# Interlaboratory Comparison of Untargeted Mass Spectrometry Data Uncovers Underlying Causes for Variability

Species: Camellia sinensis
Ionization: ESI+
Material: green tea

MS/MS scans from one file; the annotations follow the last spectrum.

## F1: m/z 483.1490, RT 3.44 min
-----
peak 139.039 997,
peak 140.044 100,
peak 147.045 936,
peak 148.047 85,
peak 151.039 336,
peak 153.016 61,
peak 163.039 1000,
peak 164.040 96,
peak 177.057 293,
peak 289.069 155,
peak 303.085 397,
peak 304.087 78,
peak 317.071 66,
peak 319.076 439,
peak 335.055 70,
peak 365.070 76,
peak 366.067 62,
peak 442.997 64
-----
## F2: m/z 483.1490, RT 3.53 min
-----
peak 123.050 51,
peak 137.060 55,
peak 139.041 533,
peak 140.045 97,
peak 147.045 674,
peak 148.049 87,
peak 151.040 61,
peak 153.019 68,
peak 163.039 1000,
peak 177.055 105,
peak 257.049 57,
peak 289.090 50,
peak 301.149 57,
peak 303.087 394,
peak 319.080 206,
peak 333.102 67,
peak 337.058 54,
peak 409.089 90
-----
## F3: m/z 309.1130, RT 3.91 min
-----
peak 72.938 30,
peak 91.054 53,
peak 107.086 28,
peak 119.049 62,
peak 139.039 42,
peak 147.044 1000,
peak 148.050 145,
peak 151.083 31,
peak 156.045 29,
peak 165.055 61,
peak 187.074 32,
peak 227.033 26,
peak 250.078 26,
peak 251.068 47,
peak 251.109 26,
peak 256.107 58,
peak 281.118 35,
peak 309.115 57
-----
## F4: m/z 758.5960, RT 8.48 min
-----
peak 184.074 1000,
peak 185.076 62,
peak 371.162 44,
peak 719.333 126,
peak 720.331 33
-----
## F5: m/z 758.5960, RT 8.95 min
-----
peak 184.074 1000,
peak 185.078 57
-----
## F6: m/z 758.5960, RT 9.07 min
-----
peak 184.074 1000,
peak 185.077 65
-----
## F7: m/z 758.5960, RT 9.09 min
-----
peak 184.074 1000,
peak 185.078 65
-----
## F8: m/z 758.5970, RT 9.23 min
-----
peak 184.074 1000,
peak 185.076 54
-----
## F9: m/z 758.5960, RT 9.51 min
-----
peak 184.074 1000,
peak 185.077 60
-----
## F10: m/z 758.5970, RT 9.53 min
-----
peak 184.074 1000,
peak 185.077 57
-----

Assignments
F1 (483.1490): C22H27O12+; most likely C22H26O12 as [M+H]+. No structure assigned. Likely class: Flavonoids.
Annotated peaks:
  m/z 139.039 C7H7O3+
  m/z 147.045 C9H7O2+
  m/z 151.039 C8H7O3+
  m/z 163.039 C9H7O3+
  m/z 289.069 C15H13O6+
  m/z 303.085 C16H15O6+
  m/z 317.071 C9H17O12+
  m/z 335.055 C19H11O6+
  m/z 365.070 C13H17O12+
F2 (483.1490): C22H27O12+; most likely C22H26O12 as [M+H]+. No structure assigned. Likely class: Flavonoids.
Annotated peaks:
  m/z 137.060 C8H9O2+
  m/z 147.045 C9H7O2+
  m/z 151.040 C8H7O3+
  m/z 153.019 C7H5O4+
  m/z 163.039 C9H7O3+
  m/z 177.055 C10H9O3+
  m/z 257.049 C7H13O10+
  m/z 289.090 C12H17O8+
  m/z 303.087 C16H15O6+
  m/z 319.080 C16H15O7+
  m/z 333.102 C10H21O12+
  m/z 337.058 C15H13O9+
F3 (309.1130): The ion is C19H17O4+.
Annotated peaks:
  m/z 91.054 C7H7+
  m/z 119.049 C8H7O+
  m/z 139.039 C7H7O3+
  m/z 147.044 C9H7O2+
  m/z 165.055 C9H9O3+
  m/z 309.115 precursor
Possible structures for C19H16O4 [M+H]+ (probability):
  Bisdemethoxycurcumin, O=C(C=Cc1ccc(O)cc1)CC(=O)C=Cc1ccc(O)cc1: 0.30
  5-hydroxy-1,7-bis(2-hydroxyphenyl)hepta-1,4,6-trien-3-one, O=C(C=Cc1ccccc1O)C=C(O)C=Cc1ccccc1O: 0.04
  something else: 0.66
F4 (758.5960): C43H85NO7P+; most likely C43H84NO7P as [M+H]+. No structure assigned. Likely class: Glycerophospholipids.
F5 (758.5960): C43H85NO7P+; most likely C43H84NO7P as [M+H]+. No structure assigned. Likely class: Glycerophospholipids.
F6 (758.5960): C43H85NO7P+; most likely C43H84NO7P as [M+H]+. No structure assigned. Likely class: Glycerophospholipids.
F7 (758.5960): C43H85NO7P+; most likely C43H84NO7P as [M+H]+. No structure assigned. Likely class: Glycerophospholipids.
F8 (758.5970): C43H85NO7P+; most likely C43H84NO7P as [M+H]+. No structure assigned. Likely class: Glycerophospholipids.
F9 (758.5960): C43H85NO7P+; most likely C43H84NO7P as [M+H]+. No structure assigned. Likely class: Glycerophospholipids.
F10 (758.5970): C43H85NO7P+; most likely C43H84NO7P as [M+H]+. No structure assigned. Likely class: Glycerophospholipids.
